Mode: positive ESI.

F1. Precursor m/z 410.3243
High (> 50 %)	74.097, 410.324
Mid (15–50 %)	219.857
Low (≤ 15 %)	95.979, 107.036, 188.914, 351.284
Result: Ion formula C22H45NNaO4+; adduct and structure open. Another ion of the same compound would help confirm this. Retention 567 s.
Fragment ions: 410.324: C22H45NNaO4+ precursor; 74.097: C4H12N+

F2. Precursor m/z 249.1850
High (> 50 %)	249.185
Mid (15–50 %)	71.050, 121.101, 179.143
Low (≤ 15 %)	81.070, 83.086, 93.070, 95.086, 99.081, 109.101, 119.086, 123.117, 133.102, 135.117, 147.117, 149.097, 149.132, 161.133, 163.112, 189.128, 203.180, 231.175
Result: Ion formula C16H25O2+; adduct and structure open. Retention 569 s.
Fragment ions: 249.185: C16H25O2+ precursor; 231.175: C16H23O+ loss of H2O; 203.180: C15H23+ loss of CH2O2; 189.128: C13H17O+ loss of C3H8O; 179.143: C12H19O+ loss of C4H6O; 163.112: C11H15O+ loss of C5H10O; 161.133: C12H17+ loss of C4H8O2; 149.132: C11H17+; 149.097: C10H13O+; 147.117: C11H15+; 135.117: C10H15+; 133.102: C10H13+; 123.117: C9H15+; 121.101: C9H13+; 119.086: C9H11+; 109.101: C8H13+; 99.081: C6H11O+; 95.086: C7H11+; 93.070: C7H9+; 83.086: C6H11+; 81.070: C6H9+; 71.050: C4H7O+

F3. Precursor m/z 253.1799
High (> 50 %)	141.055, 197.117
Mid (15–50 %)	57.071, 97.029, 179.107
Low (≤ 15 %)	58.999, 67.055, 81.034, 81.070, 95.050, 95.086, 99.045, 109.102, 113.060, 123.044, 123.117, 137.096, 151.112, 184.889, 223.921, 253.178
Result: Ion formula C15H25O3+; adduct and structure open. Retention 570 s.
Fragment ions: 253.178: C15H25O3+ precursor; 197.117: C11H17O3+ loss of C4H8; 179.107: C11H15O2+ loss of C4H10O; 151.112: C10H15O+; 141.055: C7H9O3+; 123.044: C7H7O2+; 99.045: C5H7O2+; 97.029: C5H5O2+; 95.050: C6H7O+; 57.071: C4H9+

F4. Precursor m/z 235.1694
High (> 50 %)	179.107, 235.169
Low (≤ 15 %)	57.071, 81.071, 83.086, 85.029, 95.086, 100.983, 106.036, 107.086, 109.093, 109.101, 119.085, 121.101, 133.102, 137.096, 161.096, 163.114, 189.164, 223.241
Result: Ion formula C15H23O2+; adduct and structure open. Retention 570 s.
Fragment ions: 235.169: C15H23O2+ precursor; 179.107: C11H15O2+ loss of C4H8; 137.096: C9H13O+ loss of C6H10O; 121.101: C9H13+; 119.085: C9H11+; 109.101: C8H13+; 95.086: C7H11+; 83.086: C6H11+; 57.071: C4H9+

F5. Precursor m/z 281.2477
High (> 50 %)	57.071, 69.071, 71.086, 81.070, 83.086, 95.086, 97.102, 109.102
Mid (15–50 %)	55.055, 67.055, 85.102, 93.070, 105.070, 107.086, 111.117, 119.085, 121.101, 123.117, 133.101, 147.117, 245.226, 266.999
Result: Ion formula C18H33O2+; adduct and structure open. Likely class: Fatty Acyls. Retention 573 s.
Fragment ions: 245.226: C18H29+ loss of 2 H2O; 147.117: C11H15+; 133.101: C10H13+; 123.117: C9H15+; 121.101: C9H13+; 119.085: C9H11+; 111.117: C8H15+; 109.102: C8H13+; 107.086: C8H11+; 105.070: C8H9+; 97.102: C7H13+; 95.086: C7H11+; 93.070: C7H9+; 85.102: C6H13+; 83.086: C6H11+; 81.070: C6H9+; 71.086: C5H11+; 69.071: C5H9+; 67.055: C5H7+; 57.071: C4H9+; 55.055: C4H7+

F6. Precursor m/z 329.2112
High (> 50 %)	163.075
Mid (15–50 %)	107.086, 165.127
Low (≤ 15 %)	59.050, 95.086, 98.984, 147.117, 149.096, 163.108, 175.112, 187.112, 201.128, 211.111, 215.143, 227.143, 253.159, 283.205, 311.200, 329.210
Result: Ion formula C21H29O3+; adduct and structure open. Retention 573 s.
Fragment ions: 329.210: C21H29O3+ precursor; 253.159: C18H21O+ loss of C3H8O2; 187.112: C13H15O+; 165.127: C11H17O+; 163.075: C10H11O2+; 107.086: C8H11+

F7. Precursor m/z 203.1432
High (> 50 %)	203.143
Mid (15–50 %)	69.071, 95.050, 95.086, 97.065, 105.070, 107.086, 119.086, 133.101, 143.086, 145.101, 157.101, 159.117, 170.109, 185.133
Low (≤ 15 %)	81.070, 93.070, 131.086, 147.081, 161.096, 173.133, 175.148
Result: Ion formula C14H19O+; adduct and structure open. Retention 574 s.
Fragment ions: 203.143: C14H19O+ precursor; 185.133: C14H17+ loss of H2O; 175.148: C13H19+ loss of CO; 173.133: C13H17+ loss of CH2O; 170.109: C13H14+•; 161.096: C11H13O+ loss of C3H6; 159.117: C12H15+ loss of C2H4O; 157.101: C12H13+ loss of C2H6O; 147.081: C10H11O+ loss of C4H8; 145.101: C11H13+ loss of C3H6O; 143.086: C11H11+ loss of C3H8O; 133.101: C10H13+ loss of C4H6O; 131.086: C10H11+ loss of C4H8O; 119.086: C9H11+ loss of C5H8O; 107.086: C8H11+ loss of C6H8O; 105.070: C8H9+ loss of C6H10O; 97.065: C6H9O+; 95.086: C7H11+; 95.050: C6H7O+; 93.070: C7H9+; 81.070: C6H9+; 69.071: C5H9+

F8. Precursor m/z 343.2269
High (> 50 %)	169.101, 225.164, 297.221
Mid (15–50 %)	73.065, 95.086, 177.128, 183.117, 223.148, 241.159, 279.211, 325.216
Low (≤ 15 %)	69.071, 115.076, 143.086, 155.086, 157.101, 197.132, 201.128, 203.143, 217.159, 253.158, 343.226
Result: Ion formula C22H31O3+; adduct and structure open. Retention 575 s.
Fragment ions: 343.226: C22H31O3+ precursor; 297.221: C21H29O+ loss of CH2O2; 279.211: C21H27+ loss of CH2O2 + H2O; 241.159: C17H21O+; 225.164: C17H21+; 223.148: C17H19+; 217.159: C15H21O+; 203.143: C14H19O+; 201.128: C14H17O+; 197.132: C15H17+; 183.117: C14H15+; 177.128: C12H17O+; 169.101: C13H13+; 157.101: C12H13+; 155.086: C12H11+; 143.086: C11H11+; 115.076: C6H11O2+; 95.086: C7H11+; 73.065: C4H9O+; 69.071: C5H9+

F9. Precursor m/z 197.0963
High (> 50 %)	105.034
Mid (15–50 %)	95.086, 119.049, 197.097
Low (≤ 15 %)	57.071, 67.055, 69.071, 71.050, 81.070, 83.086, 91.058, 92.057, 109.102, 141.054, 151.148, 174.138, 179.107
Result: Ion formula C14H13O+; adduct and structure open. Retention 577 s.
Fragment ions: 197.097: C14H13O+ precursor; 119.049: C8H7O+ loss of C6H6; 105.034: C7H5O+ loss of C7H8; 81.070: C6H9+; 71.050: C4H7O+; 67.055: C5H7+

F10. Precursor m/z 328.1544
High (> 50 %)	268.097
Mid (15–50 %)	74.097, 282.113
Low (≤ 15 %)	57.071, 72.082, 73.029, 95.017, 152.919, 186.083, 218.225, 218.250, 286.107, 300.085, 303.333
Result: Ion formula C19H22NO4+; adduct and structure open. Retention 579 s.
Fragment ions: 286.107: C16H16NO4+ loss of C3H6; 282.113: C17H16NO3+ loss of C2H6O; 268.097: C16H14NO3+ loss of C3H8O; 74.097: C4H12N+; 73.029: C3H5O2+; 72.082: C4H10N+; 57.071: C4H9+

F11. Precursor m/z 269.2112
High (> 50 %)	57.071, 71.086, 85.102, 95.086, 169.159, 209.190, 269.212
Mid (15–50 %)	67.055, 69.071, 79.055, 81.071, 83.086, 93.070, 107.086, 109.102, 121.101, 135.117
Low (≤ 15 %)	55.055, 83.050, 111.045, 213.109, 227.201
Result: Ion formula C16H29O3+; adduct and structure open. Retention 581 s.
Fragment ions: 269.212: C16H29O3+ precursor; 227.201: C14H27O2+ loss of C2H2O; 209.190: C14H25O+ loss of C2H4O2; 169.159: C11H21O+; 135.117: C10H15+; 121.101: C9H13+; 111.045: C6H7O2+; 109.102: C8H13+; 107.086: C8H11+; 95.086: C7H11+; 93.070: C7H9+; 85.102: C6H13+; 83.086: C6H11+; 83.050: C5H7O+; 81.071: C6H9+; 79.055: C6H7+; 71.086: C5H11+; 69.071: C5H9+; 67.055: C5H7+; 57.071: C4H9+; 55.055: C4H7+

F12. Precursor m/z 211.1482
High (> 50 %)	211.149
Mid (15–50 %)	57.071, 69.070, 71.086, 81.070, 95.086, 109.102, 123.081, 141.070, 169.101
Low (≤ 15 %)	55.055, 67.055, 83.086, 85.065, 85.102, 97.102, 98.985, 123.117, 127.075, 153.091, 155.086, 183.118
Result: Ion formula C16H19+; adduct and structure open. Retention 586 s.
Fragment ions: 211.149: C16H19+ precursor; 183.118: C14H15+ loss of C2H4; 169.101: C13H13+ loss of C3H6; 155.086: C12H11+ loss of C4H8; 141.070: C11H9+ loss of C5H10; 123.117: C9H15+ loss of C7H4; 109.102: C8H13+; 97.102: C7H13+; 95.086: C7H11+; 85.102: C6H13+; 83.086: C6H11+; 81.070: C6H9+; 71.086: C5H11+; 69.070: C5H9+; 67.055: C5H7+; 57.071: C4H9+; 55.055: C4H7+

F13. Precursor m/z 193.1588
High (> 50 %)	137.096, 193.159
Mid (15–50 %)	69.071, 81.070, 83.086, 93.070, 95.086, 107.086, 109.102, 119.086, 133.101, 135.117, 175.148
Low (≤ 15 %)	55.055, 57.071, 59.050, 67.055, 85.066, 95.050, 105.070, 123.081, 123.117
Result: Ion C13H21O+, likely [M+H]+ of C13H20O; structure open. Retention 587 s.
Fragment ions: 193.159: C13H21O+ precursor; 175.148: C13H19+ loss of H2O; 137.096: C9H13O+ loss of C4H8; 135.117: C10H15+ loss of C3H6O; 133.101: C10H13+ loss of C3H8O; 123.117: C9H15+ loss of C4H6O; 123.081: C8H11O+ loss of C5H10; 119.086: C9H11+ loss of C4H10O; 109.102: C8H13+ loss of C5H8O; 107.086: C8H11+ loss of C5H10O; 105.070: C8H9+ loss of C5H12O; 95.086: C7H11+ loss of C6H10O; 95.050: C6H7O+ loss of C7H14; 93.070: C7H9+; 85.066: C5H9O+; 83.086: C6H11+; 81.070: C6H9+; 69.071: C5H9+; 67.055: C5H7+; 59.050: C3H7O+; 57.071: C4H9+; 55.055: C4H7+
Structure candidates for C13H20O [M+H]+, most likely first: beta-ionone, CC(=O)C=CC1=C(C)CCCC1(C)C 0.29; 2-methyl-3-(2,6,6-trimethylcyclohex-2-en-1-yl)prop-2-enal, CC(C=O)=CC1C(C)=CCCC1(C)C 0.04; 3a,6-dimethyl-6a-propan-2-yl-3,4-dihydro-1H-pentalen-2-one, CC1=CCC2(C)CC(=O)CC12C(C)C 0.04; CC(C)=C1CCC2(C)CC(=O)CC12C 0.03; something else 0.60

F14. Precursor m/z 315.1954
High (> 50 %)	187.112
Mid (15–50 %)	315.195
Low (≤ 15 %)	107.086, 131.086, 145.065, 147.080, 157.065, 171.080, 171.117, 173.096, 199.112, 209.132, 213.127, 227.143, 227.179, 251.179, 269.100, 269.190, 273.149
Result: [M+H]+ of 1,4a-dimethyl-9-oxo-7-propan-2-yl-3,4,10,10a-tetrahydro-2H-phenanthrene-1-carboxylic acid (C20H26O3); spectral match. C12CC(=O)c3cc(C(C)C)ccc3C1(C)CCCC2(C)C(=O)O A positional isomer or stereoisomer could give the same spectrum. Belongs to Lipids and lipid-like molecules > Prenol lipids. Retention 588 s.
Fragment ions: 315.195: C20H27O3+ precursor; 273.149: C17H21O3+ loss of C3H6; 269.190: C19H25O+ loss of CH2O2; 227.179: C17H23+ loss of C3H4O3; 227.143: C16H19O+ loss of C4H8O2; 213.127: C15H17O+; 209.132: C16H17+; 199.112: C14H15O+; 187.112: C13H15O+; 173.096: C12H13O+; 171.080: C12H11O+; 147.080: C10H11O+; 145.065: C10H9O+; 131.086: C10H11+

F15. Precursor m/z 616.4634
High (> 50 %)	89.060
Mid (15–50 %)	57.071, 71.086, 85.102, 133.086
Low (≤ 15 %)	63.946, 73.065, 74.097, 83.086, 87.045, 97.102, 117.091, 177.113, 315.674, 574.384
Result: Ion C30H66NO11+, likely [M+NH4]+ of C30H62O11; structure open. Likely class: Organooxygen compounds. Retention 592 s.
Fragment ions: 177.113: C8H17O4+; 133.086: C6H13O3+; 117.091: C6H13O2+; 97.102: C7H13+; 89.060: C4H9O2+; 87.045: C4H7O2+; 85.102: C6H13+; 83.086: C6H11+; 73.065: C4H9O+; 71.086: C5H11+; 57.071: C4H9+
Structure candidates for C30H62O11 [M+NH4]+, most likely first: CCCCCCCCCCOCCOCCOCCOCCOCCOCCOCCOCCOCCOCCO 0.46; something else 0.54

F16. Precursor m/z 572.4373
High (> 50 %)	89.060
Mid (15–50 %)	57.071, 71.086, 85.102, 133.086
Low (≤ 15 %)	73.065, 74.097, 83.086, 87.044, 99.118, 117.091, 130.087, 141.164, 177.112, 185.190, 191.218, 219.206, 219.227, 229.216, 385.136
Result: Ion formula C28H62NO10+; adduct and structure open. Likely class: Organooxygen compounds. Retention 593 s.
Fragment ions: 177.112: C8H17O4+; 133.086: C6H13O3+; 117.091: C6H13O2+; 89.060: C4H9O2+; 87.044: C4H7O2+; 85.102: C6H13+; 73.065: C4H9O+; 71.086: C5H11+; 57.071: C4H9+

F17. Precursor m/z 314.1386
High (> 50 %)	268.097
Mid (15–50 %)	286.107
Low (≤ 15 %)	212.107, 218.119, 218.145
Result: [M+H]+ of C18H19NO4: Coumarin 314, CCOC(=O)c1cc2cc3c4c(c2oc1=O)CCCN4CCC3, or an isomer much like it. Likely class: Coumarins and derivatives. Retention 596 s.
Fragment ions: 286.107: C16H16NO4+ loss of C2H4; 268.097: C16H14NO3+ loss of C2H6O
Structure candidates for C18H19NO4 [M+H]+, most likely first: Coumarin 314, CCOC(=O)c1cc2cc3c4c(c2oc1=O)CCCN4CCC3 0.45; something else 0.55

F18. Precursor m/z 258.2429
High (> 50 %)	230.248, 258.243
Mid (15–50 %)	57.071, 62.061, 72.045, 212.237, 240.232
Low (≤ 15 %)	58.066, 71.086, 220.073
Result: Ion C15H32NO2+, likely [M+H]+ of C15H31NO2; structure open. Likely class: Carboxylic acids and derivatives. Retention 598 s.
Fragment ions: 258.243: C15H32NO2+ precursor; 240.232: C15H30NO+ loss of H2O; 230.248: C14H32NO+ loss of CO; 72.045: C3H6NO+; 71.086: C5H11+; 62.061: C2H8NO+; 58.066: C3H8N+; 57.071: C4H9+
Structure candidates for C15H31NO2 [M+H]+, most likely first: CCCCCCCCCCCCN(C=O)CCO (in silico) 0.20; something else 0.80

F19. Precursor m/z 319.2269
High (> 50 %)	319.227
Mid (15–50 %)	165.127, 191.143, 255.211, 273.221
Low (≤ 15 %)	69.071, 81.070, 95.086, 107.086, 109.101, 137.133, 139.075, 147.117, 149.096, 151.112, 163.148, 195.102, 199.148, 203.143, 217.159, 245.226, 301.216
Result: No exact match. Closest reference: 7-hydroxy-1,4a-dimethyl-9-oxo-7-propan-2-yl-2,3,4,4b,5,6,10,10a-octahydrophenanthrene-1-carboxylic acid, CC(C)C1(O)C=C2C(=O)CC3C(C)(C(=O)O)CCCC3(C)C2CC1 ([M+H-H2O]+ 317.2111), shifted by +2.0157 (+H2). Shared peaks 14, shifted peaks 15. That gives C20H31O3+. The link is tentative. Retention 602 s.
Fragment ions: 319.227: C20H31O3+ precursor; 273.221: C19H29O+ loss of CH2O2; 255.211: C19H27+ loss of CH2O2 + H2O; 217.159: C15H21O+; 203.143: C14H19O+; 199.148: C15H19+; 191.143: C13H19O+; 165.127: C11H17O+; 163.148: C12H19+; 151.112: C10H15O+; 149.096: C10H13O+; 147.117: C11H15+; 139.075: C8H11O2+; 137.133: C10H17+; 109.101: C8H13+; 107.086: C8H11+; 95.086: C7H11+; 81.070: C6H9+

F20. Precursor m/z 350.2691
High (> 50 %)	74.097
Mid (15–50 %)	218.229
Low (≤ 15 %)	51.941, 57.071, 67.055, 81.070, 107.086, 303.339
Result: Ion formula C21H36NO3+; adduct and structure open. Retention 602 s.
Fragment ions: 107.086: C8H11+; 81.070: C6H9+; 74.097: C4H12N+; 57.071: C4H9+

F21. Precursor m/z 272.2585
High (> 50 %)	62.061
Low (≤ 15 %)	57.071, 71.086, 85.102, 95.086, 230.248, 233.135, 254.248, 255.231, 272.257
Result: N-acylethanolamine; NAE 14:0; C16H33NO2; [M+H]+. The spectrum gives chain length, not branching or attachment site. Retention 605 s.
Fragment ions: 272.257: C16H34NO2+ precursor; 254.248: C16H32NO+ loss of H2O; 230.248: C14H32NO+ loss of C2H2O; 95.086: C7H11+; 85.102: C6H13+; 71.086: C5H11+; 62.061: C2H8NO+; 57.071: C4H9+

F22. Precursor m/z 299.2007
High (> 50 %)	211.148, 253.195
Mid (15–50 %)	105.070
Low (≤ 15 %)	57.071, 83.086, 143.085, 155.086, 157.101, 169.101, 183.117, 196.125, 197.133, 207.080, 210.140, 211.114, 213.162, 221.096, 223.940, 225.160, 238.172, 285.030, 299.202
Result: Ion formula C20H27O2+; adduct and structure open. Retention 605 s.
Fragment ions: 299.202: C20H27O2+ precursor; 253.195: C19H25+ loss of CH2O2; 211.148: C16H19+ loss of C4H8O2; 197.133: C15H17+; 183.117: C14H15+; 169.101: C13H13+; 155.086: C12H11+; 105.070: C8H9+

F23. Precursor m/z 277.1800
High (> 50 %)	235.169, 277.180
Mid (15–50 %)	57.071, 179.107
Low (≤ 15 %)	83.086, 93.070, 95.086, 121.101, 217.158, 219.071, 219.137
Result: Ion formula C17H25O3+; adduct and structure open. Retention 606 s.
Fragment ions: 277.180: C17H25O3+ precursor; 235.169: C15H23O2+ loss of C2H2O; 179.107: C11H15O2+ loss of C6H10O; 57.071: C4H9+

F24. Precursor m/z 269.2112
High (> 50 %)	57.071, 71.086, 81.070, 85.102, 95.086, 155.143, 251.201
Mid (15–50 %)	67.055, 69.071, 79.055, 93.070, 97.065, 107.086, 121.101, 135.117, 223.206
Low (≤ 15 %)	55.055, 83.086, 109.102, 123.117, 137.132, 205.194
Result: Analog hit: 8-hydroxy-8-(3-octyloxiran-2-yl)octanoic acid | CCCCCCCCC1OC1C(O)CCCCCCC(=O)O | [M+H-H2O]+ | delta -28.0313 | -C2H4. 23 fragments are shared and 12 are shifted. That gives C16H29O3+. The formula is firmer than the structure. Retention 608 s.
Fragment ions: 251.201: C16H27O2+ loss of H2O; 223.206: C15H27O+ loss of CH2O2; 155.143: C10H19O+; 137.132: C10H17+; 135.117: C10H15+; 123.117: C9H15+; 121.101: C9H13+; 109.102: C8H13+; 107.086: C8H11+; 97.065: C6H9O+; 95.086: C7H11+; 93.070: C7H9+; 85.102: C6H13+; 83.086: C6H11+; 81.070: C6H9+; 79.055: C6H7+; 71.086: C5H11+; 69.071: C5H9+; 67.055: C5H7+; 57.071: C4H9+; 55.055: C4H7+

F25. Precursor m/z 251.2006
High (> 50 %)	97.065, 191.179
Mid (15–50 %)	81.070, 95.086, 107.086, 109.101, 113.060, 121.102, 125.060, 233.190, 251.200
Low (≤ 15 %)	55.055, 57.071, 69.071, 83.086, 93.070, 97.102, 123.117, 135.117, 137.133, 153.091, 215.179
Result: [M+H]+ of C16H26O2. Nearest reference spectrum Sclareolide, CC1(C)CCCC2(C)C1CCC1(C)OC(=O)CC12; the fit is partial, so an isomer is as likely. Belongs to Naphthofurans. May be an in-source fragment of F24. Retention 610 s.
Fragment ions: 251.200: C16H27O2+ precursor; 233.190: C16H25O+ loss of H2O; 215.179: C16H23+ loss of 2 H2O; 191.179: C14H23+ loss of C2H4O2; 153.091: C9H13O2+ loss of C7H14; 137.133: C10H17+; 135.117: C10H15+; 123.117: C9H15+; 121.102: C9H13+; 109.101: C8H13+; 107.086: C8H11+; 97.102: C7H13+; 97.065: C6H9O+; 95.086: C7H11+; 93.070: C7H9+; 83.086: C6H11+; 81.070: C6H9+; 69.071: C5H9+; 57.071: C4H9+; 55.055: C4H7+

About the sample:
Mass spectrometer: Q Exactive HF
Preparation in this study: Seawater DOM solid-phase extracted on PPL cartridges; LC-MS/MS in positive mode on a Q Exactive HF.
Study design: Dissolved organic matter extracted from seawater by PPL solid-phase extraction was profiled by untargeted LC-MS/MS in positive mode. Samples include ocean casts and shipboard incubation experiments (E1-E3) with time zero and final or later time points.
Run type: pooled QC
Method: LC-MS/MS positive mode, Q Exactive HF
Title: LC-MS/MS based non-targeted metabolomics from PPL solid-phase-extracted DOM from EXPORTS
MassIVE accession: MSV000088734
